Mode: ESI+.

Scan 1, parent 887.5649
{"ms2": [[341.306, 108, "C21H41O3+"], [627.534, 1000, "C41H71O4+"], [752.294, 46], [792.330, 22], [870.375, 917], [887.563, 201, "C47H84O13P+ precursor"]]}
Result: C47H84O13P+; most likely C47H83O13P as [M+H]+. No structure assigned. Class: Glycerophospholipids. RT 5.7 min.

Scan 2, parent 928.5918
{"ms2": [[651.534, 1000], [911.561, 134, "C49H84O13P+ loss of NH3"], [928.589, 151, "C49H87NO13P+ precursor"]]}
Result: [M+NH4]+ of PI 40:6, C49H83O13P (rule-based lipid annotation). RT 5.7 min.

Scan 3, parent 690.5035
{"ms2": [[184.074, 127, "C5H15NO4P+"], [185.076, 25], [549.477, 126], [575.500, 1000], [673.476, 55, "C37H70O8P+ loss of NH3"], [690.503, 254, "C37H73NO8P+ precursor"]]}
Result: Composition C37H73NO8P+; not identified further. RT 5.7 min.

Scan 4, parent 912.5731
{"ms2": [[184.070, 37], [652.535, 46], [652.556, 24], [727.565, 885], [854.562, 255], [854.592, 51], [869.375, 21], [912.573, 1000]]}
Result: Lipid: PS 46:10 (C52H82NO10P, [M+H]+). RT 5.7 min.

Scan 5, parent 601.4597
{"ms2": [[149.075, 49, "C5H13N2OS+"], [261.126, 27], [394.367, 228, "C25H48NO2+"], [471.398, 1000], [583.450, 512, "C33H63N2O4S+ loss of H2O"], [601.460, 284, "C33H65N2O5S+ precursor"]]}
Result: C33H65N2O5S+; most likely C33H64N2O5S as [M+H]+. No structure assigned. Class: Fatty Acyls. RT 5.7 min.
Candidates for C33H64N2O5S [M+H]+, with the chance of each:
CCCCCCCCCCCCCCCCCCCCCC(=O)SCCNC(=O)CCNC(=O)C(O)C(C)(C)CO (in silico), p=19%
something else, p=81%

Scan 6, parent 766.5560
{"ms2": [[184.073, 42], [577.518, 1000, "C37H69O4+ loss of C3H12NO6P"], [623.505, 26], [625.514, 281, "C34H74O7P+ loss of C6H7NO3"], [749.535, 99, "C40H78O10P+ loss of NH3"]]}
Result: PG 34:1, C40H77O10P, [M+NH4]+; phosphatidylglycerol (or its isomer BMP) by its class-specific fragments. Only the total of carbons and double bonds is known. RT 5.8 min.

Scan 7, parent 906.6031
{"ms2": [[184.076, 22], [341.304, 36], [603.527, 23], [629.550, 1000, "C41H73O4+"], [889.576, 175, "C47H86O13P+ loss of NH3"], [906.599, 402, "C47H89NO13P+ precursor"]]}
Result: Fragments are those of a phosphatidylinositol. Mass fits PI 38:3, C47H85O13P, as [M+NH4]+. RT 6.0 min.

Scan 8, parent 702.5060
{"ms2": [[184.074, 31], [264.270, 171, "C18H34N+"], [265.273, 188], [266.276, 66], [503.501, 37], [504.504, 70], [520.511, 48, "C34H66NO2+ loss of C4H7O6P"], [521.511, 92], [522.517, 250], [540.525, 56], [561.485, 364, "C36H65O4+ loss of C2H8NO4P"], [683.568, 43], [684.565, 1000], [702.508, 228, "C38H73NO8P+ precursor"]]}
Result: Fragments are those of a phosphatidylethanolamine. Mass fits PE 33:2, C38H72NO8P, as [M+H]+. RT 6.0 min.

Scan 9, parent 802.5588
{"ms2": [[184.074, 44], [603.535, 82, "C39H71O4+ loss of C4H10NO6P"], [617.548, 1000, "C40H73O4+ loss of C3H8NO6P"], [744.547, 108], [802.558, 744, "C43H81NO10P+ precursor"]]}
Result: [M+H]+ of PS 37:2, C43H80NO10P (rule-based lipid annotation). RT 6.1 min.

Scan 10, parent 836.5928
{"ms2": [[184.074, 58], [207.997, 17], [264.269, 99, "C18H34N+"], [558.557, 66, "C38H72NO+"], [576.567, 155], [629.537, 16], [629.562, 14], [651.530, 460], [695.496, 27], [738.624, 664, "C44H84NO7+ loss of H2O4S"], [756.596, 16], [756.632, 137, "C44H86NO8+ loss of SO3"], [836.585, 1000, "C44H86NO11S+ precursor"]]}
Result: [M+H]+ of SHexCer 38:1;O2, C44H85NO11S. RT 6.1 min.

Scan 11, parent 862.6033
{"ms2": [[184.074, 32], [262.253, 112, "C18H32N+"], [559.521, 35], [584.570, 90], [602.592, 221], [620.585, 54], [677.544, 177], [677.583, 156], [721.522, 37], [759.403, 36], [759.441, 36], [764.636, 1000, "C46H86NO7+ loss of H2O4S"], [782.647, 275, "C46H88NO8+ loss of SO3"], [802.473, 174]]}
Result: [M+H]+ of SHexCer 40:2;O2, C46H87NO11S. RT 6.3 min.

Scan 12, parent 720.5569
{"ms2": [[125.000, 14], [184.074, 375], [285.244, 144, "C17H33O3+"], [313.275, 165, "C19H37O3+"], [523.472, 318, "C33H63O4+ loss of C6H15NO6"], [541.483, 75, "C33H65O5+ loss of C6H13NO5"], [579.529, 9], [605.541, 11], [703.534, 11], [718.254, 16], [720.552, 1000]]}
Result: Lipid: MGDG 14:0_16:0 (C39H74O10, [M+NH4]+). RT 6.4 min.

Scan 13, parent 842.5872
{"ms2": [[184.074, 82, "C5H15NO4P+"], [657.581, 1000, "C43H77O4+ loss of C3H8NO6P"], [701.547, 26], [784.585, 676, "C44H83NO8P+ loss of C2H2O2"], [842.591, 675, "C46H85NO10P+ precursor"]]}
Result: [M+H]+ of PS 40:3, C46H84NO10P. RT 6.5 min.

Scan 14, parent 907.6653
{"ms2": [[264.268, 108, "C18H34N+"], [604.541, 81], [612.608, 43], [628.601, 36], [629.605, 205], [630.617, 148, "C42H80NO2+"], [647.615, 193], [648.626, 66, "C42H82NO3+"], [792.670, 620, "C45H94NO7S+ loss of C3HNO4"], [809.668, 1000], [810.682, 232, "C48H92NO8+ loss of H3NO3S"], [827.678, 240], [889.616, 58], [890.639, 352, "C48H92NO11S+ loss of NH3"]]}
Result: C48H95N2O11S+; most likely C48H91NO11S as [M+NH4]+. No structure assigned. Class: Sphingolipids. RT 6.5 min.

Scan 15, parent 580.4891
{"ms2": [[69.072, 33], [123.117, 33, "C9H15+"], [184.076, 74, "C12H10NO+"], [283.228, 505, "C17H31O3+"], [285.247, 42], [309.244, 52, "C19H33O3+"], [335.261, 36], [337.274, 569, "C21H37O3+"], [545.449, 435], [545.473, 362], [563.447, 142], [563.468, 94, "C35H63O5+ loss of NH3"], [563.502, 71], [580.495, 1000, "C35H66NO5+ precursor"]]}
Result: C35H66NO5+; most likely C35H62O5 as [M+NH4]+. No structure assigned. Class: Glycerolipids. RT 6.5 min.

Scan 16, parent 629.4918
{"ms2": [[149.074, 44, "C5H13N2OS+"], [422.399, 198, "C27H52NO2+"], [499.430, 1000], [611.479, 484, "C35H67N2O4S+ loss of H2O"], [629.490, 280, "C35H69N2O5S+ precursor"]]}
Result: C35H69N2O5S+; most likely C35H68N2O5S as [M+H]+. No structure assigned. RT 6.5 min.
Candidates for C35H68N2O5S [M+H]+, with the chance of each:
CCCCCCCCCCCCCCCCCCCCCCCC(=O)SCCNC(=O)CCNC(=O)C(O)C(C)(C)CO (in silico), p=11%
something else, p=89%

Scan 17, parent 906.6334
{"ms2": [[264.270, 66, "C18H34N+"], [603.535, 139], [616.605, 35], [628.598, 244], [630.612, 31], [646.608, 200], [808.664, 1000, "C48H90NO8+ loss of H2O4S"], [826.674, 261, "C48H92NO9+ loss of SO3"], [888.622, 52, "C48H90NO11S+ loss of H2O"]]}
Result: C48H92NO12S+; most likely C48H91NO12S as [M+H]+. No structure assigned. Class: Sphingolipids. RT 6.5 min.

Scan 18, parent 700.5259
{"ms2": [[292.300, 23, "C20H38N+"], [305.285, 13], [311.258, 545, "C19H35O3+"], [313.273, 55, "C19H37O3+"], [337.274, 22, "C21H37O3+"], [339.288, 52, "C21H39O3+"], [362.245, 22, "C18H37NO4P+"], [364.261, 11], [388.262, 35, "C20H39NO4P+"], [390.277, 324, "C20H41NO4P+"], [434.266, 33, "C21H41NO6P+"], [559.507, 215, "C37H67O3+ loss of C2H8NO4P"], [682.516, 26, "C39H73NO6P+ loss of H2O"], [700.525, 1000, "C39H75NO7P+ precursor"]]}
Result: C39H75NO7P+; most likely C39H74NO7P as [M+H]+. No structure assigned. Class: Glycerophospholipids. RT 6.6 min.

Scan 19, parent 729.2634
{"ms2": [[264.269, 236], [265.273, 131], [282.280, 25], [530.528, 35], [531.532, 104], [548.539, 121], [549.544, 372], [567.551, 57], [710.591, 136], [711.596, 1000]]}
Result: Unassigned. RT 6.6 min.

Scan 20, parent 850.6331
{"ms2": [[184.073, 171, "C5H15NO4P+"], [415.315, 15], [570.354, 16, "C30H53NO7P+"], [606.557, 11], [719.575, 25, "C44H80O5P+ loss of C5H9NO3"], [734.587, 16, "C44H81NO5P+ loss of C5H8O3"], [735.566, 70, "C44H80O6P+ loss of C5H9NO2"], [751.522, 11], [762.587, 50], [763.594, 99], [790.474, 10], [790.505, 17], [792.586, 299, "C46H83NO7P+ loss of C3H6O"], [850.630, 1000, "C49H89NO8P+ precursor"]]}
Result: Level 4: C49H89NO8P+. RT 6.7 min.

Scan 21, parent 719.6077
{"ms2": [[184.074, 519, "C5H15NO4P+"], [185.076, 95], [577.517, 77], [578.522, 1000], [604.538, 27]]}
Result: sphingomyelin; SM 35:0;O2; C40H83N2O6P; [M+H]+. RT 6.7 min.

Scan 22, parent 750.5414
{"ms2": [[184.074, 18, "C5H15NO4P+"], [203.180, 9], [269.228, 9], [292.302, 10], [361.275, 233, "C23H37O3+"], [364.261, 73], [387.290, 185, "C25H39O3+"], [390.277, 166], [484.284, 22, "C25H43NO6P+"], [510.299, 13, "C27H45NO6P+"], [607.565, 8], [609.524, 273, "C41H69O3+ loss of C2H8NO4P"], [732.531, 21, "C43H75NO6P+ loss of H2O"], [750.544, 1000, "C43H77NO7P+ precursor"]]}
Result: Composition C43H77NO7P+; not identified further. Class: Glycerophospholipids. RT 6.7 min.

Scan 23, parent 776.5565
{"ms2": [[184.074, 16, "C5H15NO4P+"], [361.273, 33, "C23H37O3+"], [364.259, 13], [385.272, 22], [387.289, 333, "C25H39O3+"], [390.276, 169], [392.292, 12], [413.301, 22, "C20H46O6P+"], [416.294, 29], [510.300, 28, "C27H45NO6P+"], [591.564, 23], [635.539, 157, "C43H71O3+ loss of C2H8NO4P"], [758.543, 18, "C45H77NO6P+ loss of H2O"], [776.558, 1000, "C45H79NO7P+ precursor"]]}
Result: C45H79NO7P+; most likely C45H78NO7P as [M+H]+. No structure assigned. Class: Glycerophospholipids. RT 6.9 min.

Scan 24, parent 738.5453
{"ms2": [[184.072, 11], [203.181, 15], [262.257, 11], [280.300, 13, "C19H38N+"], [293.283, 11, "C20H37O+"], [339.290, 9, "C21H39O3+"], [361.274, 215, "C23H37O3+"], [378.277, 151], [484.285, 23, "C25H43NO6P+"], [597.522, 89, "C40H69O3+ loss of C2H8NO4P"], [623.488, 11], [720.540, 11], [736.215, 10], [738.542, 1000, "C42H77NO7P+ precursor"]]}
Result: Composition C42H77NO7P+; not identified further. Class: Glycerophospholipids. RT 6.9 min.

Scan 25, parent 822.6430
{"ms2": [[184.076, 73, "C12H10NO+"], [262.254, 43, "C18H32N+"], [264.270, 86, "C18H34N+"], [480.306, 22], [612.576, 31], [624.575, 306, "C42H74NO2+ loss of C6H14O7"], [626.590, 40], [637.584, 35], [642.581, 334, "C42H76NO3+ loss of C6H12O6"], [660.589, 35], [680.561, 22], [681.568, 96, "C41H77O7+ loss of C7H11NO2"], [681.596, 33], [804.632, 1000, "C48H86NO8+ loss of H2O"]]}
Result: [M+H]+ of HexCer 42:4;O3, C48H87NO9. RT 6.9 min.

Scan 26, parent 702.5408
{"ms2": [[265.252, 16], [266.285, 31, "C18H36N+"], [279.269, 29, "C19H35O+"], [311.258, 22], [313.274, 239, "C19H37O3+"], [339.290, 677, "C21H39O3+"], [364.262, 321], [390.278, 145, "C20H41NO4P+"], [392.292, 15], [436.282, 17], [462.298, 39, "C23H45NO6P+"], [561.524, 274, "C37H69O3+ loss of C2H8NO4P"], [684.531, 31, "C39H75NO6P+ loss of H2O"], [702.542, 1000, "C39H77NO7P+ precursor"]]}
Result: Composition C39H77NO7P+; not identified further. RT 7.0 min.

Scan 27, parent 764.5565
{"ms2": [[184.073, 605, "C5H15NO4P+"], [185.076, 191], [186.078, 188], [187.082, 40], [293.283, 43, "C20H37O+"], [376.262, 40], [378.277, 395], [387.289, 1000, "C25H39O3+"], [389.306, 73, "C25H41O3+"], [401.305, 83, "C26H41O3+"], [510.298, 86, "C27H45NO6P+"], [603.535, 64, "C39H71O4+ loss of C5H8NO3P"], [623.536, 856], [746.547, 60, "C44H77NO6P+ loss of H2O"]]}
Result: Composition C44H79NO7P+; not identified further. Class: Glycerophospholipids. RT 7.0 min.

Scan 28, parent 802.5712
{"ms2": [[184.073, 40, "C5H15NO4P+"], [292.297, 15], [339.290, 18, "C21H39O3+"], [390.276, 113], [413.304, 250], [464.310, 15, "C23H47NO6P+"], [522.354, 16], [536.311, 24, "C29H47NO6P+"], [605.538, 16], [640.613, 14], [661.557, 95, "C45H73O3+ loss of C2H8NO4P"], [742.495, 19], [744.591, 53], [802.574, 1000, "C47H81NO7P+ precursor"]]}
Result: Composition C47H81NO7P+; not identified further. Class: Glycerophospholipids. RT 7.1 min.

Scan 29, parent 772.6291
{"ms2": [[252.269, 65, "C17H34N+"], [264.268, 243, "C18H34N+"], [282.279, 41, "C18H36NO+"], [328.321, 39], [562.555, 144, "C37H72NO2+"], [574.554, 583, "C38H72NO2+ loss of C6H14O7"], [576.570, 101, "C38H74NO2+ loss of C6H12O7"], [592.565, 731, "C38H74NO3+ loss of C6H12O6"], [610.575, 79, "C38H76NO4+ loss of C6H10O5"], [754.616, 1000, "C44H84NO8+ loss of H2O"], [772.625, 312, "C44H86NO9+ precursor"]]}
Result: Composition C44H86NO9+; not identified further. Class: Fatty Acyls. RT 7.1 min.

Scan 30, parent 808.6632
{"ms2": [[262.253, 68, "C18H32N+"], [264.269, 193, "C18H34N+"], [282.280, 23], [610.591, 151, "C42H76NO+ loss of C6H14O7"], [612.609, 23], [628.602, 466, "C42H78NO2+ loss of C6H12O6"], [646.612, 66, "C42H80NO3+ loss of C6H10O5"], [790.654, 1000, "C48H88NO7+ loss of H2O"], [808.664, 379, "C48H90NO8+ precursor"]]}
Result: C48H90NO8+; most likely C48H89NO8 as [M+H]+. No structure assigned. Class: Sphingolipids. RT 7.4 min.

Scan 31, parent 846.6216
{"ms2": [[184.073, 59, "C5H15NO4P+"], [661.612, 1000, "C43H81O4+ loss of C3H8NO6P"], [788.615, 462, "C44H87NO8P+ loss of C2H2O2"], [846.624, 485, "C46H89NO10P+ precursor"]]}
Result: C46H89NO10P+; most likely C46H88NO10P as [M+H]+. No structure assigned. Class: Glycerophospholipids. RT 7.4 min.

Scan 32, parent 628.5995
{"ms2": [[250.254, 12, "C17H32N+"], [252.268, 19, "C17H34N+"], [262.254, 168, "C18H32N+"], [264.269, 251, "C18H34N+"], [280.264, 26, "C18H34NO+"], [282.278, 31, "C18H36NO+"], [598.594, 22, "C41H76NO+ loss of CH2O"], [610.589, 95, "C42H76NO+ loss of H2O"], [626.595, 11], [628.600, 1000]]}
Result: Composition C42H78NO2+; not identified further. Class: Sphingolipids. RT 7.5 min.

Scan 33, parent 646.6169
{"ms2": [[250.254, 28], [252.269, 40, "C17H34N+"], [262.254, 263, "C18H32N+"], [264.269, 330, "C18H34N+"], [280.263, 39], [282.280, 50, "C18H36NO+"], [610.590, 107, "C42H76NO+ loss of 2 H2O"], [628.602, 1000, "C42H78NO2+ loss of H2O"], [646.613, 396, "C42H80NO3+ precursor"]]}
Result: [M+H]+ of Cer 42:3;O2, C42H79NO3. RT 7.5 min.

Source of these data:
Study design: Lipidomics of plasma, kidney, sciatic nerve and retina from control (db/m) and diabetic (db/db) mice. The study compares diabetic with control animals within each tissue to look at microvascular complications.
Run details: run type: pooled QC
Data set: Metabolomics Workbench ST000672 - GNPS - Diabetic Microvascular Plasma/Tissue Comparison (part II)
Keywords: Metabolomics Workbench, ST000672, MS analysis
